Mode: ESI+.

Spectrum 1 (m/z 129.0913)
55.0189 Th / 6 (C3H3O+ (loss of C4H10O)), 55.0553 Th / 59 (C4H7+ (loss of C3H6O2)), 57.0345 Th / 4 (C3H5O+ (loss of C4H8O)), 57.0709 Th / 5 (C4H9+ (loss of C3H4O2)), 59.0501 Th / 17 (C3H7O+ (loss of C4H6O)), 67.0552 Th / 4, 69.0345 Th / 5 (C4H5O+ (loss of C3H8O)), 69.0708 Th / 96 (C5H9+ (loss of C2H4O2)), 71.0500 Th / 25 (C4H7O+ (loss of C3H6O)), 71.0864 Th / 4, 73.0657 Th / 6 (C4H9O+ (loss of C3H4O)), 83.0499 Th / 24 (C5H7O+ (loss of C2H6O)), 83.0863 Th / 100 (C6H11+ (loss of CH2O2)), 84.0453 Th / 6, 87.0448 Th / 4 (C4H7O2+ (loss of C3H6)), 87.0813 Th / 5 (C5H11O+ (loss of C2H2O)), 93.0705 Th / 7 (C7H9+ (loss of 2 H2O)), 101.0603 Th / 9 (C5H9O2+ (loss of C2H4)), 111.0447 Th / 22, 111.0811 Th / 36 (C7H11O+ (loss of H2O)), 111.1175 Th / 4, 129.0916 Th / 19 (C7H13O2+ (precursor))
Annotation: Likely formula C7H12O2 ([M+H]+, ion C7H13O2+). tR 792 s.

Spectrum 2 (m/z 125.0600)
54.0349 Th / 5, 55.0188 Th / 3, 55.0553 Th / 7 (C4H7+ (loss of C3H2O2)), 69.0344 Th / 10 (C4H5O+ (loss of C3H4O)), 69.0708 Th / 7 (C5H9+ (loss of C2O2)), 79.0550 Th / 100 (C6H7+ (loss of CH2O2)), 81.0707 Th / 7 (C6H9+ (loss of CO2)), 83.0499 Th / 54 (C5H7O+ (loss of C2H2O)), 95.0498 Th / 7 (C6H7O+ (loss of CH2O)), 97.0291 Th / 4 (C5H5O2+ (loss of C2H4)), 97.0655 Th / 10 (C6H9O+ (loss of CO)), 105.0453 Th / 4, 107.0498 Th / 5 (C7H7O+ (loss of H2O)), 107.0861 Th / 9, 125.0602 Th / 25 (C7H9O2+ (precursor))
Annotation: Composition C7H9O2+; not identified further. tR 792 s.

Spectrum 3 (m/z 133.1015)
55.0552 Th / 3, 73.0657 Th / 11, 87.0448 Th / 4, 91.0550 Th / 44 (C7H7+ (loss of C3H6)), 105.0706 Th / 83 (C8H9+ (loss of C2H4)), 115.0549 Th / 3, 131.0861 Th / 4, 133.1017 Th / 100 (C10H13+ (precursor))
Annotation: Composition C10H13+; not identified further. tR 787 s.

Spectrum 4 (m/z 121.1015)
53.0395 Th / 5 (C4H5+ (loss of C5H8)), 59.0501 Th / 4, 65.0395 Th / 4 (C5H5+ (loss of C4H8)), 67.0551 Th / 7 (C5H7+ (loss of C4H6)), 77.0395 Th / 10 (C6H5+ (loss of C3H8)), 79.0550 Th / 27 (C6H7+ (loss of C3H6)), 84.9604 Th / 19, 89.0027 Th / 3, 91.0550 Th / 38 (C7H7+ (loss of C2H6)), 93.0706 Th / 100 (C7H9+ (loss of C2H4)), 94.0658 Th / 16, 95.0498 Th / 30, 103.0548 Th / 13, 105.0454 Th / 15, 105.0706 Th / 31 (C8H9+ (loss of CH4)), 119.0863 Th / 4, 121.1017 Th / 56 (C9H13+ (precursor))
Annotation: Composition C9H13+; not identified further. tR 793 s.
Structure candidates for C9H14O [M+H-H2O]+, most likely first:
  2-methylocta-3,5,7-trien-2-ol, C=CC=CC=CC(C)(C)O: 6%
  nona-3,5,7-trien-2-ol, CC=CC=CC=CC(C)O: 6%
  2,6-dimethylhept-5-en-3-yn-2-ol, CC(C)=CC#CC(C)(C)O: 4%
  other: 84%

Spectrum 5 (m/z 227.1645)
67.0551 Th / 6 (C5H7+), 79.0550 Th / 6 (C6H7+), 81.0707 Th / 10 (C6H9+), 83.0863 Th / 6 (C6H11+), 85.0656 Th / 19 (C5H9O+), 93.0706 Th / 13 (C7H9+), 95.0499 Th / 9 (C6H7O+), 95.0862 Th / 19 (C7H11+), 97.0655 Th / 6 (C6H9O+), 99.0447 Th / 9 (C5H7O2+), 105.0705 Th / 7 (C8H9+), 107.0862 Th / 23 (C8H11+), 109.0654 Th / 10 (C7H9O+), 109.1018 Th / 14 (C8H13+), 119.0860 Th / 10 (C9H11+), 121.1017 Th / 24 (C9H13+), 123.0810 Th / 11 (C8H11O+), 131.0860 Th / 8 (C10H11+ (loss of C3H12O3)), 135.1173 Th / 47 (C10H15+ (loss of C3H8O3)), 145.1016 Th / 24 (C11H13+ (loss of C2H10O3)), 149.0965 Th / 12 (C10H13O+ (loss of C3H10O2)), 163.1121 Th / 100 (C11H15O+ (loss of C2H8O2)), 167.1071 Th / 11 (C10H15O2+ (loss of C3H8O)), 169.0864 Th / 10 (C9H13O3+ (loss of C4H10)), 181.1229 Th / 27 (C11H17O2+ (loss of C2H6O)), 191.1072 Th / 26, 209.1179 Th / 21, 209.1535 Th / 6
Annotation: Likely formula C13H22O3 ([M+H]+, ion C13H23O3+). tR 792 s.

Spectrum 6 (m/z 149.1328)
59.0502 Th / 3, 67.0552 Th / 10 (C5H7+ (loss of C6H10)), 69.0709 Th / 9 (C5H9+ (loss of C6H8)), 73.0658 Th / 6, 79.0551 Th / 29 (C6H7+ (loss of C5H10)), 81.0707 Th / 31 (C6H9+ (loss of C5H8)), 83.0864 Th / 4 (C6H11+ (loss of C5H6)), 91.0550 Th / 9 (C7H7+ (loss of C4H10)), 93.0706 Th / 72 (C7H9+ (loss of C4H8)), 95.0500 Th / 3, 95.0863 Th / 6 (C7H11+ (loss of C4H6)), 105.0706 Th / 4 (C8H9+ (loss of C3H8)), 107.0862 Th / 58 (C8H11+ (loss of C3H6)), 108.9049 Th / 3, 121.0291 Th / 3, 121.0656 Th / 2, 121.1018 Th / 30 (C9H13+ (loss of C2H4)), 131.0497 Th / 8, 149.1330 Th / 100 (C11H17+ (precursor))
Annotation: Composition C11H17+; not identified further. tR 788 s.

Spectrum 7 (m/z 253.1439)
85.0292 Th / 28 (C4H5O2+), 93.0706 Th / 23 (C7H9+), 95.0862 Th / 22 (C7H11+), 107.0862 Th / 47 (C8H11+), 109.1018 Th / 37 (C8H13+), 111.0811 Th / 35 (C7H11O+), 113.0603 Th / 49 (C6H9O2+), 121.1017 Th / 23 (C9H13+), 123.0810 Th / 100 (C8H11O+), 125.0603 Th / 20 (C7H9O2+), 125.0966 Th / 19 (C8H13O+), 133.1017 Th / 20 (C10H13+), 135.0810 Th / 20 (C9H11O+), 135.1172 Th / 23 (C10H15+), 137.0601 Th / 29 (C8H9O2+), 147.1173 Th / 30 (C11H15+), 149.0965 Th / 29 (C10H13O+), 151.1122 Th / 31 (C10H15O+), 153.0915 Th / 50 (C9H13O2+), 175.1123 Th / 33 (C12H15O+ (loss of C2H6O3)), 177.0916 Th / 40 (C11H13O2+ (loss of C3H8O2)), 189.1282 Th / 24 (C13H17O+ (loss of CH2O2 + H2O)), 193.1231 Th / 75 (C12H17O2+ (loss of C2H4O2)), 195.1023 Th / 73 (C11H15O3+ (loss of C3H6O)), 217.1233 Th / 26 (C14H17O2+ (loss of 2 H2O)), 235.1337 Th / 34 (C14H19O3+ (loss of H2O)), 235.1697 Th / 17, 253.1444 Th / 19 (C14H21O4+ (precursor))
Annotation: Composition C14H21O4+; not identified further. tR 789 s.

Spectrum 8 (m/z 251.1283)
69.0708 Th / 7 (C5H9+), 81.0707 Th / 14 (C6H9+), 95.0862 Th / 13 (C7H11+), 97.0655 Th / 9 (C6H9O+), 107.0861 Th / 7 (C8H11+), 109.0655 Th / 7 (C7H9O+), 109.1018 Th / 11 (C8H13+), 111.0447 Th / 6 (C6H7O2+), 121.0655 Th / 5 (C8H9O+), 121.1017 Th / 8 (C9H13+), 123.0809 Th / 12 (C8H11O+), 133.1017 Th / 6 (C10H13+), 135.0807 Th / 6 (C9H11O+), 137.0601 Th / 100 (C8H9O2+), 145.1019 Th / 8 (C11H13+), 149.0964 Th / 6 (C10H13O+), 167.1072 Th / 6 (C10H15O2+ (loss of C4H4O2)), 173.0968 Th / 7 (C12H13O+ (loss of C2H6O3)), 187.1124 Th / 13 (C13H15O+ (loss of CH2O2 + H2O)), 187.1486 Th / 8, 189.0918 Th / 15 (C12H13O2+ (loss of C2H6O2)), 191.1074 Th / 13 (C12H15O2+ (loss of C2H4O2)), 205.1232 Th / 9 (C13H17O2+ (loss of CH2O2)), 205.1595 Th / 8, 215.1075 Th / 29 (C14H15O2+ (loss of 2 H2O)), 233.1179 Th / 46 (C14H17O3+ (loss of H2O)), 233.1531 Th / 11, 251.1274 Th / 10 (C14H19O4+ (precursor))
Annotation: Composition C14H19O4+; not identified further. tR 790 s.

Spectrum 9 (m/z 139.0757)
55.0553 Th / 4, 61.0294 Th / 3, 69.0708 Th / 6 (C5H9+ (loss of C3H2O2)), 79.0550 Th / 37 (C6H7+ (loss of C2H4O2)), 81.0706 Th / 4, 83.0499 Th / 13 (C5H7O+ (loss of C3H4O)), 83.0864 Th / 4, 91.0550 Th / 14 (C7H7+ (loss of CH4O2)), 93.0706 Th / 100 (C7H9+ (loss of CH2O2)), 95.0499 Th / 17 (C6H7O+ (loss of C2H4O)), 95.0862 Th / 9 (C7H11+ (loss of CO2)), 97.0655 Th / 44 (C6H9O+ (loss of C2H2O)), 105.0453 Th / 5, 111.0810 Th / 3, 121.0290 Th / 5, 121.0653 Th / 12 (C8H9O+ (loss of H2O)), 121.1017 Th / 11, 139.0758 Th / 26 (C8H11O2+ (precursor))
Annotation: Composition C8H11O2+; not identified further. tR 788 s.

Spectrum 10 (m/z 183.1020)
57.0709 Th / 7 (C4H9+), 67.0552 Th / 6 (C5H7+), 81.0706 Th / 17 (C6H9+), 93.0705 Th / 7 (C7H9+ (loss of C3H6O3)), 95.0499 Th / 6 (C6H7O+ (loss of C4H8O2)), 95.0862 Th / 38 (C7H11+ (loss of C3H4O3)), 105.0341 Th / 13 (C7H5O+ (loss of C3H10O2)), 105.0703 Th / 6 (C8H9+ (loss of C2H6O3)), 107.0861 Th / 12 (C8H11+ (loss of C2H4O3)), 109.0653 Th / 20 (C7H9O+ (loss of C3H6O2)), 109.1017 Th / 18 (C8H13+ (loss of C2H2O3)), 119.0860 Th / 13 (C9H11+ (loss of CH2O2 + H2O)), 121.0651 Th / 8 (C8H9O+ (loss of C2H6O2)), 121.1017 Th / 11 (C9H13+ (loss of CH2O3)), 123.0809 Th / 100 (C8H11O+ (loss of C2H4O2)), 123.1172 Th / 26, 124.0523 Th / 16 (C7H8O2+•), 125.0602 Th / 6 (C7H9O2+ (loss of C3H6O)), 125.0964 Th / 8 (C8H13O+ (loss of C2H2O2)), 137.0965 Th / 27 (C9H13O+ (loss of CH2O2)), 137.1328 Th / 8, 139.0757 Th / 17 (C8H11O2+ (loss of C2H4O)), 147.0806 Th / 6 (C10H11O+ (loss of 2 H2O)), 147.1173 Th / 14, 165.0550 Th / 10, 165.0914 Th / 20 (C10H13O2+ (loss of H2O)), 165.1278 Th / 15, 183.1021 Th / 24 (C10H15O3+ (precursor))
Annotation: Likely formula C10H14O3 ([M+H]+, ion C10H15O3+). tR 790 s.

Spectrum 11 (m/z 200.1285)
57.0709 Th / 5 (C4H9+), 69.0708 Th / 4, 71.0501 Th / 18 (C4H7O+), 84.0816 Th / 42 (C5H10N+), 88.0765 Th / 6 (C4H10NO+), 89.0605 Th / 19 (C4H9O2+), 98.0608 Th / 5 (C5H8NO+), 113.0604 Th / 3, 126.1283 Th / 3, 130.0868 Th / 6 (C6H12NO2+ (loss of C4H6O)), 154.1230 Th / 100 (C9H16NO+ (loss of CH2O2)), 182.1178 Th / 4 (C10H16NO2+ (loss of H2O)), 200.1288 Th / 59 (C10H18NO3+ (precursor))
Annotation: Composition C10H18NO3+; not identified further. tR 787 s.

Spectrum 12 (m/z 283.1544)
81.0708 Th / 43 (C6H9+), 89.0605 Th / 83 (C4H9O2+), 93.0707 Th / 46 (C7H9+), 95.0862 Th / 63 (C7H11+), 97.0655 Th / 49 (C6H9O+), 107.0862 Th / 62 (C8H11+), 109.0654 Th / 66 (C7H9O+), 109.1018 Th / 51 (C8H13+), 111.0810 Th / 35 (C7H11O+), 113.0603 Th / 59 (C6H9O2+), 119.0861 Th / 41 (C9H11+), 121.1017 Th / 55 (C9H13+), 123.0810 Th / 71 (C8H11O+), 133.1016 Th / 47 (C10H13+), 137.0964 Th / 37 (C9H13O+), 139.0758 Th / 35 (C8H11O2+), 149.0965 Th / 40 (C10H13O+), 159.1175 Th / 49 (C12H15+), 161.0966 Th / 39 (C11H13O+), 177.1280 Th / 100 (C12H17O+), 179.1073 Th / 41 (C11H15O2+), 187.1124 Th / 47 (C13H15O+ (loss of C2H8O4)), 195.1387 Th / 47 (C12H19O2+ (loss of C3H4O3)), 205.1231 Th / 54 (C13H17O2+ (loss of C2H6O3)), 219.1386 Th / 65 (C14H19O2+ (loss of CH2O2 + H2O)), 225.1123 Th / 36 (C12H17O4+ (loss of C3H6O)), 237.1483 Th / 35, 247.1699 Th / 71
Annotation: Likely formula C15H22O5 ([M+H]+, ion C15H23O5+). tR 790 s.
Structure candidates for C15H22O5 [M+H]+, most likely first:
  artemisinin, CC1CCC2C(C)C(=O)OC3OC4(C)CCC1C32OO4: 7%
  CC1C2(O)CC34CC(=O)OC3(CC(O)C4C)C1(C)CO2: 4%
  CC1CCC2C(C)C(=O)OC3OC4CC1C32OC4(C)O: 4%
  CCC12CCC3C(C)CCC4CC(=O)OC(O1)C43OO2: 3%
  other: 82%

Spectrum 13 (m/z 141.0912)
55.0552 Th / 9 (C4H7+ (loss of C4H6O2)), 57.0345 Th / 12 (C3H5O+ (loss of C5H8O)), 57.0709 Th / 21 (C4H9+ (loss of C4H4O2)), 59.0501 Th / 4 (C3H7O+ (loss of C5H6O)), 67.0552 Th / 28 (C5H7+ (loss of C3H6O2)), 69.0346 Th / 4, 69.0707 Th / 5 (C5H9+ (loss of C3H4O2)), 71.0501 Th / 14 (C4H7O+ (loss of C4H6O)), 71.0865 Th / 4, 79.0551 Th / 9 (C6H7+ (loss of C2H6O2)), 81.0343 Th / 6 (C5H5O+ (loss of C3H8O)), 81.0707 Th / 52 (C6H9+ (loss of C2H4O2)), 83.0499 Th / 7 (C5H7O+ (loss of C3H6O)), 83.0863 Th / 9 (C6H11+ (loss of C2H2O2)), 85.0292 Th / 13 (C4H5O2+ (loss of C4H8)), 85.0656 Th / 7 (C5H9O+ (loss of C3H4O)), 93.0706 Th / 6 (C7H9+ (loss of CH4O2)), 95.0499 Th / 17 (C6H7O+ (loss of C2H6O)), 95.0863 Th / 100 (C7H11+ (loss of CH2O2)), 97.0655 Th / 13 (C6H9O+ (loss of C2H4O)), 99.0449 Th / 11 (C5H7O2+ (loss of C3H6)), 99.0557 Th / 4, 99.0812 Th / 28 (C6H11O+ (loss of C2H2O)), 113.0969 Th / 4, 123.0447 Th / 5, 123.0810 Th / 39 (C8H11O+ (loss of H2O)), 123.1174 Th / 19, 141.0915 Th / 71 (C8H13O2+ (precursor))
Annotation: Likely formula C8H12O2 ([M+H]+, ion C8H13O2+). tR 787 s.

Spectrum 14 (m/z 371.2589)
73.0476 Th / 14, 81.0707 Th / 11 (C6H9+), 91.0584 Th / 14, 95.0862 Th / 13 (C7H11+), 101.0603 Th / 16 (C5H9O2+), 107.0861 Th / 17 (C8H11+), 109.1018 Th / 9 (C8H13+), 121.1016 Th / 9 (C9H13+), 133.1016 Th / 8 (C10H13+), 145.1016 Th / 15 (C11H13+), 147.1172 Th / 9 (C11H15+), 157.1016 Th / 14 (C12H13+), 159.1172 Th / 17 (C12H15+), 185.1331 Th / 9 (C14H17+), 197.1331 Th / 19 (C15H17+), 199.1488 Th / 9 (C15H19+), 211.1488 Th / 14 (C16H19+), 213.1645 Th / 8 (C16H21+), 225.1642 Th / 9 (C17H21+), 227.1438 Th / 9 (C16H19O+), 245.1543 Th / 11 (C16H21O2+), 253.1952 Th / 9 (C19H25+), 259.1700 Th / 12 (C17H23O2+), 285.0106 Th / 16, 311.2022 Th / 9 (C21H27O2+ (loss of C3H8O)), 335.2384 Th / 19 (C24H31O+ (loss of 2 H2O)), 353.2483 Th / 100 (C24H33O2+ (loss of H2O)), 371.2590 Th / 79 (C24H35O3+ (precursor))
Annotation: Composition C24H35O3+; not identified further. tR 787 s.

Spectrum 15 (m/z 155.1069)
55.0552 Th / 9 (C4H7+), 57.0345 Th / 10 (C3H5O+ (loss of C6H10O)), 57.0709 Th / 6 (C4H9+ (loss of C5H6O2)), 59.0501 Th / 4 (C3H7O+ (loss of C6H8O)), 67.0551 Th / 74 (C5H7+ (loss of C4H8O2)), 69.0708 Th / 8 (C5H9+ (loss of C4H6O2)), 71.0500 Th / 9 (C4H7O+ (loss of C5H8O)), 79.0551 Th / 4 (C6H7+ (loss of C3H8O2)), 81.0707 Th / 43 (C6H9+ (loss of C3H6O2)), 83.0864 Th / 7 (C6H11+ (loss of C3H4O2)), 85.0291 Th / 4, 85.0655 Th / 9 (C5H9O+ (loss of C4H6O)), 91.0548 Th / 5 (C7H7+ (loss of C2H8O2)), 93.0706 Th / 14 (C7H9+ (loss of C2H6O2)), 95.0499 Th / 11 (C6H7O+ (loss of C3H8O)), 95.0862 Th / 100 (C7H11+ (loss of C2H4O2)), 97.0655 Th / 39 (C6H9O+ (loss of C3H6O)), 99.0446 Th / 3, 109.0653 Th / 15 (C7H9O+ (loss of C2H6O)), 109.1017 Th / 97 (C8H13+ (loss of CH2O2)), 111.0811 Th / 7 (C7H11O+ (loss of C2H4O)), 113.0603 Th / 5 (C6H9O2+ (loss of C3H6)), 113.0967 Th / 5 (C7H13O+ (loss of C2H2O)), 119.0861 Th / 7 (C9H11+ (loss of 2 H2O)), 137.0607 Th / 5, 137.0965 Th / 35 (C9H13O+ (loss of H2O)), 137.1329 Th / 14, 155.1071 Th / 22 (C9H15O2+ (precursor))
Annotation: Composition C9H15O2+; not identified further. tR 794 s.

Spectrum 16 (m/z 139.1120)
55.0552 Th / 5 (C4H7+ (loss of C5H8O)), 61.0294 Th / 4, 67.0551 Th / 4, 69.0345 Th / 4 (C4H5O+ (loss of C5H10)), 69.0708 Th / 8 (C5H9+ (loss of C4H6O)), 79.0551 Th / 34 (C6H7+ (loss of C3H8O)), 81.0707 Th / 6 (C6H9+ (loss of C3H6O)), 83.0499 Th / 22 (C5H7O+ (loss of C4H8)), 83.0864 Th / 5 (C6H11+ (loss of C3H4O)), 91.0550 Th / 16 (C7H7+ (loss of C2H8O)), 93.0706 Th / 100 (C7H9+ (loss of C2H6O)), 95.0499 Th / 22 (C6H7O+ (loss of C3H8)), 95.0862 Th / 11 (C7H11+ (loss of C2H4O)), 97.0655 Th / 45 (C6H9O+ (loss of C3H6)), 105.0454 Th / 4, 111.0447 Th / 4, 111.0810 Th / 5 (C7H11O+ (loss of C2H4)), 121.0288 Th / 8, 121.0400 Th / 3, 121.0653 Th / 16, 121.1017 Th / 14 (C9H13+ (loss of H2O)), 139.1121 Th / 29 (C9H15O+ (precursor))
Annotation: Composition C9H15O+; not identified further. tR 787 s.

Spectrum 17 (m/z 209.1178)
81.0707 Th / 11 (C6H9+), 93.0706 Th / 10 (C7H9+), 95.0499 Th / 12 (C6H7O+), 95.0862 Th / 13 (C7H11+), 106.0658 Th / 73, 107.0862 Th / 35 (C8H11+), 109.0654 Th / 39 (C7H9O+), 109.1018 Th / 27 (C8H13+), 121.0652 Th / 7 (C8H9O+ (loss of C4H8O2)), 121.1017 Th / 31 (C9H13+ (loss of C3H4O3)), 123.0811 Th / 7 (C8H11O+ (loss of C4H6O2)), 125.0966 Th / 7 (C8H13O+ (loss of C4H4O2)), 131.0861 Th / 13 (C10H11+ (loss of C2H6O3)), 133.1016 Th / 100 (C10H13+ (loss of C2H4O3)), 135.0808 Th / 31 (C9H11O+ (loss of C3H6O2)), 135.1172 Th / 11 (C10H15+ (loss of C2H2O3)), 137.0965 Th / 88 (C9H13O+ (loss of C3H4O2)), 145.1016 Th / 13 (C11H13+ (loss of CH2O2 + H2O)), 147.1173 Th / 9 (C11H15+ (loss of CH2O3)), 149.0966 Th / 17 (C10H13O+ (loss of C2H4O2)), 149.1329 Th / 26, 151.1122 Th / 28 (C10H15O+ (loss of C2H2O2)), 163.1120 Th / 19 (C11H15O+ (loss of CH2O2)), 163.1487 Th / 7, 173.1330 Th / 20, 191.1073 Th / 16 (C12H15O2+ (loss of H2O)), 191.1437 Th / 34, 209.1174 Th / 19 (C12H17O3+ (precursor))
Annotation: Composition C12H17O3+; not identified further. tR 789 s.

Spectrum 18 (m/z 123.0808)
55.0553 Th / 2 (C4H7+ (loss of C4H4O)), 57.0709 Th / 1, 67.0552 Th / 16 (C5H7+ (loss of C3H4O)), 79.0186 Th / 2, 79.0551 Th / 25 (C6H7+ (loss of C2H4O)), 81.0707 Th / 46 (C6H9+ (loss of C2H2O)), 93.0706 Th / 2 (C7H9+ (loss of CH2O)), 95.0499 Th / 17 (C6H7O+ (loss of C2H4)), 95.0862 Th / 17 (C7H11+ (loss of CO)), 105.0341 Th / 4, 105.0454 Th / 2, 105.0705 Th / 1, 108.0576 Th / 1, 123.0809 Th / 100 (C8H11O+ (precursor))
Annotation: Composition C8H11O+; not identified further. tR 792 s.

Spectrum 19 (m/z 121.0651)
53.0396 Th / 4 (C4H5+ (loss of C4H4O)), 55.0552 Th / 2, 59.0501 Th / 3, 67.0551 Th / 3 (C5H7+ (loss of C3H2O)), 77.0394 Th / 5 (C6H5+ (loss of C2H4O)), 79.0551 Th / 15 (C6H7+ (loss of C2H2O)), 84.9605 Th / 11, 91.0550 Th / 25 (C7H7+ (loss of CH2O)), 93.0706 Th / 68 (C7H9+ (loss of CO)), 94.0658 Th / 9, 95.0499 Th / 21 (C6H7O+ (loss of C2H2)), 103.0549 Th / 11 (C8H7+ (loss of H2O)), 105.0453 Th / 8, 105.0705 Th / 23, 119.0860 Th / 3, 121.0655 Th / 100 (C8H9O+ (precursor))
Annotation: Composition C8H9O+; not identified further. Class: Benzene and substituted derivatives. tR 793 s.

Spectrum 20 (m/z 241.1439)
69.0708 Th / 16 (C5H9+), 81.0707 Th / 21 (C6H9+), 83.0864 Th / 26 (C6H11+), 93.0706 Th / 18 (C7H9+), 95.0863 Th / 31 (C7H11+), 97.0656 Th / 15 (C6H9O+), 107.0862 Th / 30 (C8H11+), 109.1018 Th / 20 (C8H13+), 111.0811 Th / 18 (C7H11O+), 113.0604 Th / 31 (C6H9O2+), 119.0861 Th / 21 (C9H11+), 121.1017 Th / 37 (C9H13+), 123.0810 Th / 29 (C8H11O+), 127.0759 Th / 14 (C7H11O2+), 135.1173 Th / 33 (C10H15+), 137.0966 Th / 20 (C9H13O+), 153.1279 Th / 14 (C10H17O+ (loss of C3H4O3)), 159.1173 Th / 48 (C12H15+ (loss of CH6O4)), 165.0917 Th / 23 (C10H13O2+ (loss of C3H8O2)), 167.1435 Th / 54 (C11H19O+ (loss of C2H2O3)), 177.1280 Th / 93 (C12H17O+ (loss of CH2O2 + H2O)), 177.1636 Th / 14, 195.1385 Th / 100 (C12H19O2+ (loss of CH2O2)), 205.1232 Th / 26 (C13H17O2+ (loss of 2 H2O)), 205.1592 Th / 14, 223.1335 Th / 74 (C13H19O3+ (loss of H2O)), 223.1675 Th / 15, 224.1650 Th / 21
Annotation: Likely formula C13H20O4 ([M+H]+, ion C13H21O4+). tR 792 s.

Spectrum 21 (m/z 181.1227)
69.0707 Th / 6 (C5H9+), 79.0552 Th / 11 (C6H7+), 81.0707 Th / 12 (C6H9+), 83.0497 Th / 5 (C5H7O+ (loss of C6H10O)), 93.0706 Th / 27 (C7H9+ (loss of C4H8O2)), 95.0499 Th / 7 (C6H7O+ (loss of C5H10O)), 95.0864 Th / 12 (C7H11+ (loss of C4H6O2)), 97.0656 Th / 9 (C6H9O+ (loss of C5H8O)), 105.0343 Th / 7, 107.0862 Th / 31 (C8H11+ (loss of C3H6O2)), 109.1016 Th / 6 (C8H13+ (loss of C3H4O2)), 111.0451 Th / 6 (C6H7O2+ (loss of C5H10)), 111.0809 Th / 6 (C7H11O+ (loss of C4H6O)), 119.0862 Th / 9 (C9H11+ (loss of C2H6O2)), 121.0651 Th / 12 (C8H9O+ (loss of C3H8O)), 121.1017 Th / 100 (C9H13+ (loss of C2H4O2)), 123.0810 Th / 92 (C8H11O+ (loss of C3H6O)), 125.0602 Th / 8 (C7H9O2+ (loss of C4H8)), 135.0809 Th / 17 (C9H11O+ (loss of C2H6O)), 135.1172 Th / 35 (C10H15+ (loss of CH2O2)), 139.0757 Th / 8 (C8H11O2+ (loss of C3H6)), 139.1120 Th / 11 (C9H15O+ (loss of C2H2O)), 145.1016 Th / 13 (C11H13+ (loss of 2 H2O)), 163.0395 Th / 10, 163.0759 Th / 10, 163.1121 Th / 34 (C11H15O+ (loss of H2O)), 163.1489 Th / 10, 181.1223 Th / 50 (C11H17O2+ (precursor))
Annotation: Composition C11H17O2+; not identified further. tR 788 s.

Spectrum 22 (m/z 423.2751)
81.0707 Th / 12 (C6H9+), 95.0862 Th / 10 (C7H11+), 97.0654 Th / 11 (C6H9O+), 107.0863 Th / 10 (C8H11+), 109.1019 Th / 9 (C8H13+), 114.0919 Th / 10, 119.0863 Th / 9 (C9H11+), 121.1016 Th / 10 (C9H13+), 133.1017 Th / 24 (C10H13+), 135.1173 Th / 14 (C10H15+), 147.1172 Th / 11 (C11H15+), 157.1017 Th / 10 (C12H13+), 159.1174 Th / 9 (C12H15+), 175.1124 Th / 10 (C12H15O+), 193.1229 Th / 12 (C12H17O2+), 209.1335 Th / 9 (C16H17+), 225.1645 Th / 12 (C17H21+), 323.2377 Th / 12 (C23H31O+), 325.2528 Th / 11 (C23H33O+ (loss of CH6O5)), 333.2222 Th / 33 (C24H29O+ (loss of H10O5)), 341.2489 Th / 17 (C23H33O2+ (loss of CH6O4)), 351.2327 Th / 86 (C24H31O2+ (loss of H8O4)), 353.2481 Th / 37, 369.2436 Th / 100 (C24H33O3+ (loss of 3 H2O)), 371.2593 Th / 47, 387.2541 Th / 48 (C24H35O4+ (loss of 2 H2O)), 389.2697 Th / 15, 405.2653 Th / 53 (C24H37O5+ (loss of H2O))
Annotation: Likely formula C24H38O6 ([M+H]+, ion C24H39O6+). Class: Steroids and steroid derivatives. tR 791 s.
Structure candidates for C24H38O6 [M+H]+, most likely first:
  CC(CCC(=O)O)C1CCC2C3C(=O)C(O)C4CC(O)CCC4(C)C3CC(O)C12C: 17%
  CC(CCC(=O)O)C1CCC2C3C(O)CC4CC(O)CCC4(C)C3C(=O)C(O)C12C: 11%
  other: 72%

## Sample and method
Organism: Mus musculus
MS platform: Q-Exactive
Study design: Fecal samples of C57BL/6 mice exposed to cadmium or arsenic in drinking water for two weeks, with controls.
Run details: time: 2 weeks exposure; method: nanoLC Q-Exactive positive DDA; medium: drinking water; material: feces; strain: C57BL/6
Data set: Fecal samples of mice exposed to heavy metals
